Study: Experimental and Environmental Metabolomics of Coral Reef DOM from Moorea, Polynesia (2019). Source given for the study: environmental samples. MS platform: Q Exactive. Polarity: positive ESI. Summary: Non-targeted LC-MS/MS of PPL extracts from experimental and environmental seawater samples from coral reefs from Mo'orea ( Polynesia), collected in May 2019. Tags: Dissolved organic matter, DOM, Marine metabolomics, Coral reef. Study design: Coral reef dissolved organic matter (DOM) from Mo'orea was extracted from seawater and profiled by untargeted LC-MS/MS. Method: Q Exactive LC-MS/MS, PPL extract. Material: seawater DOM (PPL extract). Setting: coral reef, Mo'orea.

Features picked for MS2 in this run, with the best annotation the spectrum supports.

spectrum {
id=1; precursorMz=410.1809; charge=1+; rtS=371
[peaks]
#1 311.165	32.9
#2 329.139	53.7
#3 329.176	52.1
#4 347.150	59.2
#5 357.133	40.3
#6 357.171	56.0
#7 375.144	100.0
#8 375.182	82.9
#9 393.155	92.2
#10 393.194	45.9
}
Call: C20H28NO8+; most likely C20H24O8 as [M+NH4]+. No structure assigned.
Peak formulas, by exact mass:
  329.139 C19H21O5+ (loss of CH7NO3)
  347.150 C19H23O6+ (loss of CH5NO2)
  357.133 C20H21O6+ (loss of 2 H2O + NH3)
  375.144 C20H23O7+ (loss of H2O + NH3)
  393.155 C20H25O8+ (loss of NH3)

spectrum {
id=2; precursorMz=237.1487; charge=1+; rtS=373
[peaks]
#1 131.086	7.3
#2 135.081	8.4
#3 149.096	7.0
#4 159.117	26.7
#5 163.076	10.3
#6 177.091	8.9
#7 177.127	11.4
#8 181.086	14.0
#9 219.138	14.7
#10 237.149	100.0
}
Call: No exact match. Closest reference: Walleminone, C=C1CC(O)C(O)C(C)C(=O)CC2C1CC2(C)C ([M+H-H2O]+ 235.1693), shifted by +1.9793 (+O -CH2). 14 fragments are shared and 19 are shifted. Ion formula C14H21O3+. The link is tentative.
Peak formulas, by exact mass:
  131.086 C10H11+
  135.081 C9H11O+
  149.096 C10H13O+ (loss of C4H8O2)
  159.117 C12H15+ (loss of C2H6O3)
  163.076 C10H11O2+ (loss of C4H10O)
  177.091 C11H13O2+ (loss of C3H8O)
  177.127 C12H17O+ (loss of C2H4O2)
  181.086 C10H13O3+ (loss of C4H8)
  219.138 C14H19O2+ (loss of H2O)
  237.149 C14H21O3+ (precursor)

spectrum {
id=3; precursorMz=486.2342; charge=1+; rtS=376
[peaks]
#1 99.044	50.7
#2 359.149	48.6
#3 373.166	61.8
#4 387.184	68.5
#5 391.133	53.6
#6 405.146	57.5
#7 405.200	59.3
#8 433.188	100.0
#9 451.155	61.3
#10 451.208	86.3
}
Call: Ion formula C23H36NO10+; adduct and structure open.
Peak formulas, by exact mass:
  99.044 C5H7O2+
  359.149 C20H23O6+
  373.166 C21H25O6+
  405.200 C18H31NO9+•
  433.188 C23H29O8+ (loss of 2 H2O + NH3)
